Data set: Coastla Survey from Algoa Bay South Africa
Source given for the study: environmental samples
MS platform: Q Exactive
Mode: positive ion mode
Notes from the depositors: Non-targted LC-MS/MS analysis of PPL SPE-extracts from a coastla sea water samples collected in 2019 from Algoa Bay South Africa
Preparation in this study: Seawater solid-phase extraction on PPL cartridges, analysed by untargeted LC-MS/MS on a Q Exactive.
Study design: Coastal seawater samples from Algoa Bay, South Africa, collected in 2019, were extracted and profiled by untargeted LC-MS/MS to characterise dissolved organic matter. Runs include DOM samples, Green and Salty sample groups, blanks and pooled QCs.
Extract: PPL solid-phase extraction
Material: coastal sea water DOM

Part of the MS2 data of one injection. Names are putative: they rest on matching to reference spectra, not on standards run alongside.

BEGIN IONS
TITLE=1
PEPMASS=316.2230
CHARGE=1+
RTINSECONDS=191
86.097 100 C5H12N+
199.181 51 C11H23N2O+
171.149 34 C9H19N2O+
199.144 12 C10H19N2O2+
227.175 11 C12H23N2O2+ loss of C3H7NO2
116.071 8 C5H10NO2+
173.128 6 C8H17N2O2+
203.139 5 C9H19N2O3+
217.155 3
END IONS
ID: Likely formula C15H29N3O4 ([M+H]+, ion C15H30N3O4+).
Ranked candidates for C15H29N3O4 [M+H]+: Leu-Leu-Ala, CC(C)CC(N)C(=O)NC(CC(C)C)C(=O)NC(C)C(=O)O, p=14%; Leu-Ile-Ala, CCC(C)C(NC(=O)C(N)CC(C)C)C(=O)NC(C)C(=O)O, p=6%; Ile-Leu-Ala, CCC(C)C(N)C(=O)NC(CC(C)C)C(=O)NC(C)C(=O)O, p=5%; Ile-Ile-Ala, CCC(C)C(N)C(=O)NC(C(=O)NC(C)C(=O)O)C(C)CC, p=4%; other, p=71%

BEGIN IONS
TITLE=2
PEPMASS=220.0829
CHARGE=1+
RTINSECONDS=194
220.083 100 C9H10N5O2+ precursor
202.072 20 C9H8N5O+ loss of H2O
192.088 12 C8H10N5O+ loss of CO
185.046 9 C9H5N4O+ loss of H2O + NH3
175.061 6 C8H7N4O+ loss of CH3NO
177.077 6 C8H9N4O+ loss of HNCO
159.066 5 C8H7N4+ loss of CH3NO2
178.072 4 C7H8N5O+ loss of C2H2O
164.056 2 C6H6N5O+ (*c1cnc2[nH]c(N)nc(=O)c2n1)
160.050 2 C8H6N3O+ loss of CH4N2O
193.072 2 C8H9N4O2+ loss of HCN
116.053 1
146.069 1
203.057 1 C9H7N4O2+ loss of NH3
165.065 1
133.038 1
130.040 1 C7H4N3+ loss of C2H6N2O2
165.077 1 C7H9N4O+ loss of C2HNO
END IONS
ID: Level 2: C9H9N5O2 | [M+H]+ | CCC(=O)c1cnc2[nH]c(N)nc(=O)c2n1

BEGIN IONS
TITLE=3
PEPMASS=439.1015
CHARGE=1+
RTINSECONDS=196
439.101 100 C17H20N4O8P+ precursor
341.124 31 C17H17N4O4+ loss of H3PO4
396.096 28 C16H19N3O7P+ loss of HNCO
421.090 26 C17H18N4O7P+ loss of H2O
243.088 24 C12H11N4O2+
359.134 14 C17H19N4O5+ loss of HPO3
323.115 11
81.034 9 C5H5O+
99.044 7 C5H7O2+
397.079 6 C16H18N2O8P+ loss of CH2N2
172.087 6 C10H10N3+
224.118 6 C14H14N3+
334.095 6 C15H17N3O4P+
98.985 5
403.079 4
298.120 4
175.086 4 C10H11N2O+
254.128 3 C15H16N3O+
END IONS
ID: Composition C17H20N4O8P+; not identified further.

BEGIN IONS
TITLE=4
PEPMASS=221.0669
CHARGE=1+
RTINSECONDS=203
221.066 100 C9H9N4O3+ precursor
203.056 92 C9H7N4O2+ loss of H2O
160.050 51 C8H6N3O+ loss of CH3NO2
90.977 37
186.030 28
132.056 16 C7H6N3+ loss of C2H3NO3
165.041 9 C6H5N4O2+ (*c1cnc2[nH]c(=O)[nH]c(=O)c2n1)
105.045 8 C6H5N2+
185.045 5 C9H5N4O+ loss of 2 H2O
175.111 3
161.096 3
203.142 2
147.117 2
158.035 2
203.106 2
165.054 2
END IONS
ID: 6-propionylpteridine-2,4(1H,3H)-dione, C9H8N4O3, [M+H]+, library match (level 2). SMILES c12nc(C(=O)CC)cnc1[nH]c(=O)[nH]c2=O. (Pteridines and derivatives)

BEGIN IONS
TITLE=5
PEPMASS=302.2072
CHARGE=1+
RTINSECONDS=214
143.118 100 C7H15N2O+
171.113 79 C8H15N2O2+
203.139 45 C9H19N2O3+ loss of C5H9NO
132.102 38 C6H14NO2+
86.097 31 C5H12N+
157.134 11 C8H17N2O+
185.128 3
END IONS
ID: Likely formula C14H27N3O4 ([M+H]+, ion C14H28N3O4+). Class: Polypeptides.
Ranked candidates for C14H27N3O4 [M+H]+: Val-Ala-Ile, CCC(C)C(NC(=O)C(C)NC(=O)C(N)C(C)C)C(=O)O, p=12%; Val-Ala-Leu, CC(C)CC(NC(=O)C(C)NC(=O)C(N)C(C)C)C(=O)O, p=9%; other, p=79%

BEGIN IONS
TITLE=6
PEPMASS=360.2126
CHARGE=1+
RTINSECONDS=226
229.118 100 C10H17N2O4+
231.170 87 C11H23N2O3+
86.097 36 C5H12N+
84.045 22 C4H6NO+
132.102 17 C6H14NO2+
130.050 17 C5H8NO3+
185.164 15 C10H21N2O+
116.071 14 C5H10NO2+
183.113 14 C9H15N2O2+
211.107 12
217.136 11
247.110 11
85.029 9 C4H5O2+
231.191 8
172.116 7
184.098 7 C9H14NO3+
120.080 6 C8H10N+
138.091 6 C8H12NO+
END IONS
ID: Likely formula C16H29N3O6 ([M+H]+, ion C16H30N3O6+).

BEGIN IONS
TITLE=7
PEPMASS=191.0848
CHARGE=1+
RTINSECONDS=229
114.055 100 C5H8NO2+ loss of C2H7NS
120.048 62 C4H10NOS+ loss of C3H5NO
149.074 51 C5H13N2OS+ loss of C2H2O
191.085 51 C7H15N2O2S+ precursor
103.022 51 C4H7OS+ loss of C3H8N2O
102.038 19 C4H8NS+ loss of C3H7NO2
114.038 18 C5H8NS+ loss of C2H7NO2
132.048 15 C5H10NOS+ loss of C2H5NO
131.064 14 C5H11N2S+ loss of C2H4O2
174.059 11 C7H12NO2S+ loss of NH3
145.101 10
78.038 10 C2H8NS+
121.101 5
173.096 5
105.070 5
139.982 4
86.061 4 C4H8NO+
117.070 4
END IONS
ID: Likely formula C7H14N2O2S ([M+H]+, ion C7H15N2O2S+). Class: Carboxylic acids and derivatives.
Ranked candidates for C7H14N2O2S [M+H]+: S-[2-(3-aminopropanoylamino)ethyl] ethanethioate, CC(=O)SCCNC(=O)CCN, p=38%; CC(=O)NCCC(=O)SCCN (in silico), p=4%; other, p=58%

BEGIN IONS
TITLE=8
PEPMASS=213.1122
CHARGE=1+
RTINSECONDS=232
213.112 100 C11H17O4+ precursor
107.086 36 C8H11+
177.091 29 C11H13O2+ loss of 2 H2O
149.096 27 C10H13O+ loss of CH2O2 + H2O
121.101 19 C9H13+ loss of C2H4O4
147.081 10 C10H11O+ loss of CH6O3
135.080 10 C9H11O+ loss of C2H6O3
195.103 10 C11H15O3+ loss of H2O
153.091 9 C9H13O2+ loss of C2H4O2
131.086 8 C10H11+ loss of CH6O4
119.086 7 C9H11+ loss of C2H6O4
165.090 6 C10H13O2+ loss of CH4O2
167.107 5 C10H15O2+ loss of CH2O2
109.065 5 C7H9O+
105.070 5 C8H9+
91.055 5 C7H7+
93.070 5 C7H9+
88.076 4
END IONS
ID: Likely formula C11H16O4 ([M+H]+, ion C11H17O4+).

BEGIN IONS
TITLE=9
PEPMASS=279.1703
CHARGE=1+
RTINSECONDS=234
120.081 100 C8H10N+
80.948 14
86.097 8 C5H12N+
279.169 5 C15H23N2O3+ precursor
219.057 4
132.102 4
149.023 3
233.166 3
103.054 2
END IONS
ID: Likely formula C15H22N2O3 ([M+H]+, ion C15H23N2O3+). Class: Carboxylic acids and derivatives.

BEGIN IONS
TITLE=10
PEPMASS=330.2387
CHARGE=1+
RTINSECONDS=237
171.149 100 C9H19N2O+
86.097 32 C5H12N+
199.144 29 C10H19N2O2+
185.165 26 C10H21N2O+
231.170 9 C11H23N2O3+ loss of C5H9NO
213.159 8 C11H21N2O2+
132.102 4
217.155 3
END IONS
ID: Likely formula C16H31N3O4 ([M+H]+, ion C16H32N3O4+).
Ranked candidates for C16H31N3O4 [M+H]+: Val-Val-Ile, CCC(C)C(NC(=O)C(NC(=O)C(N)C(C)C)C(C)C)C(=O)O, p=25%; Val-Val-Leu, CC(C)CC(NC(=O)C(NC(=O)C(N)C(C)C)C(C)C)C(=O)O, p=16%; other, p=59%

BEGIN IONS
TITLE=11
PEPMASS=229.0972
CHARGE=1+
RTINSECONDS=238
144.044 100 C9H6NO+ loss of C4H7NO
229.097 18 C13H13N2O2+ precursor
86.061 4
84.081 3
81.071 3
109.065 3
131.086 3
84.961 3
187.110 3
157.104 3
212.165 3
109.928 2
96.012 2
86.097 2
END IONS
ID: Best ion formula, uncertain: C13H13N2O2+.

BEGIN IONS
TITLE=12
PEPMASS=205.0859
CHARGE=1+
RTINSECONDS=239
205.086 100 C12H13O3+ precursor
161.060 30 C10H9O2+ loss of C2H4O
133.065 20 C9H9O+ loss of C3H4O2
105.070 9 C8H9+
163.111 3
84.960 3
159.116 3
145.102 3
187.111 2
159.080 2 C11H11O+ loss of CH2O2
145.065 2 C10H9O+ loss of C2H4O2
121.065 2 C8H9O+ loss of C4H4O2
149.023 2 C8H5O3+ loss of C4H8
119.086 2 C9H11+ loss of C3H2O3
135.117 1
135.081 1 C9H11O+ loss of C3H2O2
131.086 1 C10H11+ loss of C2H2O3
91.055 1 C7H7+
END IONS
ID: Composition C12H13O3+; not identified further.

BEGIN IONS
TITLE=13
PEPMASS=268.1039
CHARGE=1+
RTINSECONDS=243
236.078 100 C9H10N5O3+ loss of CH4O
169.061 63 C7H9N2O3+ loss of C3H5N3O
141.066 35 C6H9N2O2+
268.104 35 C10H14N5O4+ precursor
168.077 30 C7H10N3O2+
86.035 22
125.071 5 C6H9N2O+
193.072 5 C8H9N4O2+ loss of C2H5NO2
150.066 4 C7H8N3O+
118.061 4
194.056 2
END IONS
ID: Likely formula C10H13N5O4 ([M+H]+, ion C10H14N5O4+). Class: Diazines.

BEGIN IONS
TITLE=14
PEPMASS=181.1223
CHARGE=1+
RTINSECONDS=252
163.112 100 C11H15O+ loss of H2O
125.060 77 C7H9O2+ loss of C4H8
181.122 36 C11H17O2+ precursor
83.050 32 C5H7O+ loss of C6H10O
146.063 18
97.065 16 C6H9O+ loss of C5H8O
164.074 14
121.101 12 C9H13+ loss of C2H4O2
95.050 10 C6H7O+ loss of C5H10O
145.101 10 C11H13+ loss of 2 H2O
107.086 7 C8H11+ loss of C3H6O2
135.117 5 C10H15+ loss of CH2O2
93.070 4 C7H9+ loss of C4H8O2
79.055 4 C6H7+
145.079 4
105.070 3
81.034 3
81.070 3
END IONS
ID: Composition C11H17O2+; not identified further.

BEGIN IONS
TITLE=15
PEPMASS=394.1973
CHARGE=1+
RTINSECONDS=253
136.076 100 C8H10NO+
229.118 93 C10H17N2O4+
166.086 86 C9H12NO2+
265.154 83 C14H21N2O3+
120.081 47 C8H10N+
235.145 29 C13H19N2O2+
86.097 16 C5H12N+
249.160 15 C14H21N2O2+
84.045 10 C4H6NO+
80.948 8
295.165 7 C15H23N2O4+ loss of C4H5NO2
211.108 7 C10H15N2O3+
155.954 6
132.102 6 C6H14NO2+
285.978 6
191.951 5
END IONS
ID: Likely formula C19H27N3O6 ([M+H]+, ion C19H28N3O6+). Class: Carboxylic acids and derivatives.
Ranked candidates for C19H27N3O6 [M+H]+: CC(C)C(NC(=O)CCC(N)C(=O)O)C(=O)NC(Cc1ccccc1)C(=O)O (in silico), p=12%; other, p=88%

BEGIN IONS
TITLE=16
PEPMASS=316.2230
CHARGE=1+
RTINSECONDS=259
86.097 100 C5H12N+
157.134 84 C8H17N2O+
294.195 52
185.128 31 C9H17N2O2+
127.033 29
294.697 18
132.102 11 C6H14NO2+
203.139 7 C9H19N2O3+
265.158 6
236.149 6
293.167 5
100.113 4
245.187 3
162.113 3
144.102 3
311.179 3
END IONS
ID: Likely formula C15H29N3O4 ([M+H]+, ion C15H30N3O4+).
Ranked candidates for C15H29N3O4 [M+H]+: Leu-Ala-Leu, CC(C)CC(N)C(=O)NC(C)C(=O)NC(CC(C)C)C(=O)O, p=13%; other, p=87%

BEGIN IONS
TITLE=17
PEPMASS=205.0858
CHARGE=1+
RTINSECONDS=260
205.086 100 C12H13O3+ precursor
161.060 30 C10H9O2+ loss of C2H4O
133.065 21 C9H9O+ loss of C3H4O2
105.070 8 C8H9+
145.101 3
159.117 3
188.070 3
163.112 3
84.960 2
131.086 2 C10H11+ loss of C2H2O3
146.059 2
149.024 2 C8H5O3+ loss of C4H8
119.086 2 C9H11+ loss of C3H2O3
117.070 2 C9H9+ loss of C3H4O3
187.111 2
177.128 1
149.096 1 C10H13O+ loss of C2O2
121.102 1 C9H13+ loss of C3O3
END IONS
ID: Composition C12H13O3+; not identified further.

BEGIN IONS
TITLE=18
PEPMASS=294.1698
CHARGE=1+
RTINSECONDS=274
235.096 100 C13H15O4+ loss of C3H9N
294.171 14 C16H24NO4+ precursor
191.070 11 C11H11O3+
163.075 4
159.044 3
131.050 3
END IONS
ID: Composition C16H24NO4+; not identified further. Class: Cinnamic acids and derivatives.

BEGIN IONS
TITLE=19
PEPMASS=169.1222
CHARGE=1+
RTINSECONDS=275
111.081 100 C7H11O+ loss of C3H6O
127.112 97 C8H15O+ loss of C2H2O
109.101 71 C8H13+ loss of C2H4O2
169.122 19 C10H17O2+ precursor
109.065 10 C7H9O+ loss of C3H8O
124.112 9
81.071 9 C6H9+ loss of C4H8O2
123.080 6 C8H11O+ loss of C2H6O
125.107 6
107.086 5 C8H11+ loss of C2H6O2
93.070 4
83.086 3
111.045 3
123.117 3
151.112 3
126.128 3
127.076 2
95.050 2
END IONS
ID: Composition C10H17O2+; not identified further.

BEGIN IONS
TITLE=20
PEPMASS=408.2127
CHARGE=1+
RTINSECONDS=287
86.097 100 C5H12N+
279.170 14 C15H23N2O3+
243.134 12 C11H19N2O4+
166.086 7 C9H12NO2+
136.076 7 C8H10NO+
120.081 4 C8H10N+
249.160 4
END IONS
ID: Likely formula C20H29N3O6 ([M+H]+, ion C20H30N3O6+).
Ranked candidates for C20H29N3O6 [M+H]+: CC(C)CC(NC(=O)CCC(N)C(=O)O)C(=O)NC(Cc1ccccc1)C(=O)O (in silico), p=20%; CCC(C)C(NC(=O)CCC(N)C(=O)O)C(=O)NC(Cc1ccccc1)C(=O)O, p=12%; other, p=68%
